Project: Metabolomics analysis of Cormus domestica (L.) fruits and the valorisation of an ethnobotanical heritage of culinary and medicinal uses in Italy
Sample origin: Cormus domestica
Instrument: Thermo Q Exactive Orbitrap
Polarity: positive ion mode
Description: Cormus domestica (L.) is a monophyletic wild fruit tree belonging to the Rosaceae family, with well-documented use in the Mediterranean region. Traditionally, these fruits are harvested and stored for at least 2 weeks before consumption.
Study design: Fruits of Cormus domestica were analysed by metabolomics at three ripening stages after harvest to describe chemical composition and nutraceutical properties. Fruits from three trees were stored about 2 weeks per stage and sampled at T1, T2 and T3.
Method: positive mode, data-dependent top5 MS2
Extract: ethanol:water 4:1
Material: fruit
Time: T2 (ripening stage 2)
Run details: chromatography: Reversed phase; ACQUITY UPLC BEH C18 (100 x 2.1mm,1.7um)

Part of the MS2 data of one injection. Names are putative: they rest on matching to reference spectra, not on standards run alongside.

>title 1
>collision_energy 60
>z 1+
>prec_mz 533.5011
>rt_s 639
278.246: 100% "C16H33NNaO+"
Assignment: The ion is C32H66N2NaO2+. Another ion of the same compound would help confirm this.

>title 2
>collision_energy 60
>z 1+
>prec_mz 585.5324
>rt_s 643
304.262: 100% "C18H35NNaO+"
Assignment: The ion is C36H70N2NaO2+.

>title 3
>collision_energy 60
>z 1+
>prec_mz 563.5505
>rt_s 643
55.054: 38% "C4H7+";
57.070: 37% "C4H9+";
67.054: 34% "C5H7+";
69.070: 100% "C5H9+";
71.085: 21% "C5H11+";
72.044: 7% "C3H6NO+";
72.081: 9% "C4H10N+";
79.054: 25% "C6H7+";
81.070: 43% "C6H9+";
83.049: 7% "C5H7O+";
83.085: 68% "C6H11+";
85.101: 10% "C6H13+";
86.060: 15% "C4H8NO+";
91.054: 7% "C7H7+";
93.070: 27% "C7H9+";
95.085: 37% "C7H11+";
97.065: 20% "C6H9O+";
97.101: 47% "C7H13+";
100.076: 20% "C5H10NO+";
107.085: 16% "C8H11+";
109.101: 17% "C8H13+";
111.080: 15% "C7H11O+";
111.117: 19% "C8H15+";
114.091: 16% "C6H12NO+";
121.101: 19% "C9H13+";
123.117: 8% "C9H15+";
125.096: 9% "C8H13O+";
128.107: 10% "C7H14NO+";
135.117: 20% "C10H15+";
139.112: 6% "C9H15O+";
142.123: 6% "C8H16NO+";
149.132: 14% "C11H17+";
163.148: 8% "C12H19+";
247.242: 23% "C18H31+";
265.253: 18% "C18H33O+";
282.279: 37% "C18H36NO+"
Assignment: The ion is C36H71N2O2+. Class: Fatty Acyls.

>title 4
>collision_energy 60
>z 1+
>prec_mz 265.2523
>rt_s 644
55.054: 58% "C4H7+";
56.965: 5%;
57.070: 18% "C4H9+";
65.039: 4%;
67.054: 65% "C5H7+";
69.070: 100% "C5H9+";
71.086: 10% "C5H11+";
79.054: 35% "C6H7+";
81.070: 72% "C6H9+";
83.086: 62% "C6H11+";
84.960: 4%;
85.065: 5% "C5H9O+";
85.101: 6% "C6H13+";
91.054: 15% "C7H7+";
93.070: 32% "C7H9+";
95.049: 7% "C6H7O+";
95.086: 58% "C7H11+";
97.065: 13% "C6H9O+";
97.101: 44% "C7H13+";
98.975: 7%;
105.045: 4%;
107.086: 17% "C8H11+";
109.101: 25% "C8H13+";
111.080: 9% "C7H11O+";
111.117: 20% "C8H15+";
121.101: 25% "C9H13+";
123.117: 8% "C9H15+";
125.096: 5% "C8H13O+";
135.117: 28% "C10H15+";
149.133: 13% "C11H17+";
151.148: 5% "C11H19+";
163.149: 7% "C12H19+";
165.164: 4%;
177.091: 9%;
247.243: 20% "C18H31+ (loss of H2O)";
265.253: 38% "precursor"
Assignment: The ion is C18H33O+.

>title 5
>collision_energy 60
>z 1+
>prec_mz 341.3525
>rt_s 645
60.081: 100% "C3H10N+";
90.977: 3%
Assignment: The ion is C21H45N2O+.

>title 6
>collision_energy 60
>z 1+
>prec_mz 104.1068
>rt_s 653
55.915: 1%;
58.065: 8% "C3H8N+ (loss of C2H6O)";
59.073: 1%;
60.081: 31% "C3H10N+ (loss of C2H4O)";
71.073: 1%;
86.096: 2% "C5H12N+ (loss of H2O)";
104.107: 100% "precursor"
Assignment: The ion is C5H14NO+. Class: Organonitrogen compounds.

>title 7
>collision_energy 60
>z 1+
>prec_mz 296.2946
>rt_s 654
55.018: 6% "C3H3O+";
55.054: 50% "C4H7+";
57.070: 49% "C4H9+";
67.054: 25% "C5H7+";
69.070: 100% "C5H9+";
71.086: 26% "C5H11+";
72.044: 8% "C3H6NO+";
72.081: 7% "C4H10N+";
79.054: 17% "C6H7+";
81.070: 38% "C6H9+";
83.049: 5% "C5H7O+";
83.086: 60% "C6H11+";
85.101: 11% "C6H13+";
86.060: 14% "C4H8NO+";
91.054: 6% "C7H7+";
93.070: 21% "C7H9+";
95.086: 35% "C7H11+";
97.065: 17% "C6H9O+";
97.101: 47% "C7H13+";
100.076: 17% "C5H10NO+";
107.086: 15% "C8H11+";
109.101: 17% "C8H13+";
111.080: 13% "C7H11O+";
111.117: 17% "C8H15+";
114.091: 14% "C6H12NO+";
121.101: 16% "C9H13+";
123.117: 7% "C9H15+";
125.097: 9% "C8H13O+";
128.107: 9% "C7H14NO+";
135.117: 20% "C10H15+";
139.112: 6% "C9H15O+";
149.133: 12% "C11H17+";
163.148: 7%;
261.258: 15% "C19H33+ (loss of H2O + NH3)";
279.268: 9% "C19H35O+ (loss of NH3)";
296.296: 18% "precursor"
Assignment: The ion is C19H38NO+.

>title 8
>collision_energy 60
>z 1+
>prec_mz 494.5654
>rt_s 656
53.002: 1%;
54.949: 3%;
54.952: 3%;
55.054: 1% "C4H7+";
57.070: 12% "C4H9+";
58.065: 13% "C3H8N+";
71.086: 4% "C5H11+";
85.101: 2% "C6H13+";
242.284: 1% "C16H36N+";
268.301: 1% "C18H38N+";
270.316: 7% "C18H40N+";
298.347: 1% "C20H44N+";
494.567: 100% "precursor"
Assignment: The ion is C34H72N+.

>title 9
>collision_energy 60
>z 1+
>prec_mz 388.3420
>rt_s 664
55.054: 38% "C4H7+";
57.070: 36% "C4H9+";
58.065: 7%;
59.049: 16% "C3H7O+";
71.086: 38% "C5H11+";
83.049: 39% "C5H7O+";
91.054: 25% "C7H7+";
101.060: 100% "C5H9O2+";
111.044: 56% "C6H7O2+";
129.055: 94% "C6H9O3+";
143.071: 6% "C7H11O3+";
147.065: 81% "C6H11O4+";
161.081: 3%;
296.332: 3%
Assignment: The ion is C22H46NO4+. Class: Fatty Acyls.

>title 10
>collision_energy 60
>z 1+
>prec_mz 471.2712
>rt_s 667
56.965: 5%;
57.070: 4% "C4H9+";
71.086: 3%;
90.977: 4%;
143.056: 3%;
156.168: 3%;
161.066: 4%;
180.161: 3%;
187.045: 4%;
205.057: 6%;
229.012: 11% "C10H6NaO5+";
233.051: 6%;
247.022: 51% "C10H8NaO6+";
359.147: 100% "C18H24NaO6+";
388.249: 3%;
424.967: 3%;
471.273: 84% "precursor"
Assignment: Ion C26H40NaO6+, likely [M+Na]+ of C26H40O6; structure open.

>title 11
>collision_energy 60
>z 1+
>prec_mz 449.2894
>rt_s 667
57.070: 10% "C4H9+";
71.086: 9% "C5H11+";
108.021: 7%;
119.013: 11%;
135.008: 3%;
136.016: 28% "C7H4O3+•";
151.039: 11% "C8H7O3+";
179.034: 20% "C9H7O4+";
207.029: 100% "C10H7O5+";
225.039: 2%;
239.055: 3%
Assignment: Ion C26H41O6+, likely [M+H]+ of C26H40O6; structure open.
Possible structures for C26H40O6 [M+H]+ (probability): CCCCCCCCOC(=O)c1ccc(C(=O)OC)cc1C(=O)OCCCCCCCC (in silico): 0.06 | CCCCC(CC)COC(=O)c1ccc(C(=O)OC)cc1C(=O)OCC(CC)CCCC (in silico): 0.05 | none of these: 0.89

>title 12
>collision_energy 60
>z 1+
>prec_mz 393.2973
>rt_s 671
59.062: 1%;
71.085: 1% "C5H11+";
97.046: 1%;
121.039: 1%;
149.023: 6%;
150.027: 5%;
151.029: 2%;
272.279: 1%;
281.172: 12% "C14H26NaO4+";
390.978: 1%;
393.298: 100% "precursor"
Assignment: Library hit: Di(2-ethylhexyl) adipate; C22H42O4; [M+Na]+; CCCCC(CC)COC(=O)CCCCC(=O)OCC(CC)CCCC.

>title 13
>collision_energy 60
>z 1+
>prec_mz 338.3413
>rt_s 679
55.054: 54% "C4H7+";
57.070: 62% "C4H9+";
60.081: 25%;
67.054: 33% "C5H7+";
69.070: 100% "C5H9+";
71.086: 33% "C5H11+";
72.081: 11%;
79.054: 25% "C6H7+";
81.070: 46% "C6H9+";
83.049: 7%;
83.086: 69% "C6H11+";
85.101: 13% "C6H13+";
86.060: 11% "C4H8NO+";
91.054: 6%;
93.070: 22% "C7H9+";
95.086: 38% "C7H11+";
97.065: 19% "C6H9O+";
97.101: 50% "C7H13+";
100.076: 18% "C5H10NO+";
107.086: 17% "C8H11+";
109.101: 22% "C8H13+";
111.081: 15% "C7H11O+";
111.117: 18% "C8H15+";
114.092: 16% "C6H12NO+";
121.101: 23% "C9H13+";
123.117: 8% "C9H15+";
125.096: 10% "C8H13O+";
125.132: 6% "C9H17+";
128.107: 13% "C7H14NO+";
135.117: 20% "C10H15+";
139.112: 7% "C9H15O+";
149.133: 15% "C11H17+";
163.149: 9% "C12H19+";
303.306: 11% "C22H39+ (loss of H2O + NH3)";
321.316: 11% "C22H41O+ (loss of NH3)";
338.342: 14% "precursor"
Assignment: [M+H]+ of FA 22:1 amide, C22H43NO; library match, given at the level the spectrum supports.

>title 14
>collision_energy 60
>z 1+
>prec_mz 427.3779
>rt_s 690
55.054: 18% "C4H7+";
57.070: 42% "C4H9+";
67.054: 12% "C5H7+";
69.070: 44% "C5H9+";
71.086: 39% "C5H11+";
73.065: 3%;
79.054: 15% "C6H7+";
81.070: 23% "C6H9+";
83.049: 9% "C5H7O+";
91.054: 4% "C7H7+";
93.070: 28% "C7H9+";
95.049: 2%;
95.086: 16% "C7H11+";
97.065: 14% "C6H9O+";
97.101: 16% "C7H13+";
101.060: 3%;
107.085: 3%;
111.117: 6% "C8H15+";
121.101: 34% "C9H13+";
131.086: 2%;
139.112: 53% "C9H15O+";
149.096: 6% "C10H13O+";
157.123: 4%;
167.107: 3%;
185.117: 7% "C10H17O3+";
203.128: 100% "C10H19O4+"
Assignment: Ion C26H51O4+, likely [M+H]+ of C26H50O4; structure open.
Possible structures for C26H50O4 [M+H]+ (probability): bis (2ethylhexyl) sebacate, CCCCC(CC)COC(=O)CCCCCCCCC(=O)OCC(CC)CCCC: 0.11 | Dioctyl sebacate, CCCCCCCCOC(=O)CCCCCCCCC(=O)OCCCCCCCC: 0.08 | none of these: 0.81

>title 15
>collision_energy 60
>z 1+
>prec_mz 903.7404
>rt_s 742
65.039: 5% "C5H5+";
67.054: 86% "C5H7+";
69.070: 25% "C5H9+";
79.054: 35% "C6H7+";
81.070: 79% "C6H9+";
83.086: 16% "C6H11+";
91.054: 18% "C7H7+";
93.070: 24% "C7H9+";
95.049: 7% "C6H7O+";
95.086: 55% "C7H11+";
97.065: 3%;
97.101: 9% "C7H13+";
105.045: 5%;
105.070: 8% "C8H9+";
107.086: 11% "C8H11+";
109.101: 22% "C8H13+";
111.117: 4% "C8H15+";
119.086: 5% "C9H11+";
121.101: 15% "C9H13+";
123.117: 13% "C9H15+";
133.101: 6% "C10H13+";
135.117: 11% "C10H15+";
137.133: 5% "C10H17+";
147.117: 4% "C11H15+";
149.133: 5% "C11H17+";
161.132: 4% "C12H17+";
163.148: 5% "C12H19+";
175.149: 4% "C13H19+";
263.237: 10% "C18H31O+";
265.253: 6% "C18H33O+";
303.230: 5% "C18H32NaO2+";
599.504: 24% "C39H67O4+";
601.519: 54% "C39H69O4+";
621.486: 29% "C39H66NaO4+";
623.502: 50% "C39H68NaO4+";
903.742: 100% "precursor"
Assignment: Ion C57H100NaO6+, likely [M+Na]+ of C57H100O6; structure open.

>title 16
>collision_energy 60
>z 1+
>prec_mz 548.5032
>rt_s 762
57.070: 8% "C4H9+";
71.086: 4%;
85.101: 2%;
107.049: 100% "C7H7O+";
121.065: 4% "C8H9O+";
147.081: 5% "C10H11O+";
149.060: 32% "C9H9O2+";
163.112: 11% "C11H15O+";
167.070: 4%;
193.014: 2%;
219.175: 3%
Assignment: The ion is C35H66NO3+.

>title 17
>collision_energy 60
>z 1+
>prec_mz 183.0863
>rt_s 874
55.018: 5% "C3H3O+";
55.054: 7% "C4H7+";
55.935: 10%;
56.935: 5%;
56.942: 34%;
57.034: 18% "C3H5O+";
61.029: 16% "C2H5O2+";
64.927: 5%;
67.054: 4% "C5H7+";
69.034: 100% "C4H5O+";
71.049: 5% "C4H7O+";
72.937: 20%;
73.029: 6% "C3H5O2+";
81.034: 8% "C5H5O+";
83.049: 32% "C5H7O+";
85.028: 27% "C4H5O2+ (loss of C2H10O4)";
87.044: 8% "C4H7O2+ (loss of C2H8O4)";
90.948: 16%;
91.956: 3%;
99.044: 10% "C5H7O2+ (loss of CH8O4)";
103.039: 5% "C4H7O3+ (loss of C2H8O3)";
104.964: 6%;
111.044: 17% "C6H7O2+ (loss of H8O4)";
113.964: 34%;
116.966: 5%;
117.966: 4%;
118.943: 3%;
123.965: 7%;
129.055: 16% "C6H9O3+ (loss of 3 H2O)";
130.982: 3%;
131.975: 15%;
131.983: 4%;
136.954: 5%;
141.959: 4%;
159.969: 6%;
160.014: 6%
Assignment: Ion C6H15O6+, likely [M+H]+ of C6H14O6; structure open.
Possible structures for C6H14O6 [M+H]+ (probability): Mannitol, OCC(O)C(O)C(O)C(O)CO: 0.44 | none of these: 0.56

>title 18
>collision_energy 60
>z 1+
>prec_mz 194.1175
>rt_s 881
53.939: 5%;
58.065: 25% "C3H8N+";
58.943: 2%;
79.054: 7% "C6H7+";
82.933: 12%;
95.049: 9% "C6H7O+ (loss of C5H9NO)";
101.952: 4%;
105.045: 5%;
107.049: 90% "C7H7O+ (loss of C4H9NO)";
108.961: 3%;
116.972: 8%;
117.955: 2%;
117.980: 8%;
118.954: 8%;
119.962: 5%;
135.044: 100% "C8H7O2+ (loss of C3H9N)";
141.971: 2%;
142.979: 9%;
147.957: 4%;
161.969: 3%;
170.973: 9%;
194.118: 75% "precursor"
Assignment: The ion is C11H16NO2+.
Possible structures for C11H16NO2 [M]+ (probability): (4-carboxyphenyl)methyl-trimethylazanium, C[N+](C)(C)Cc1ccc(C(=O)O)cc1: 0.21 | C[N+](C)(C)CC(=O)c1ccc(O)cc1 (in silico): 0.05 | none of these: 0.74
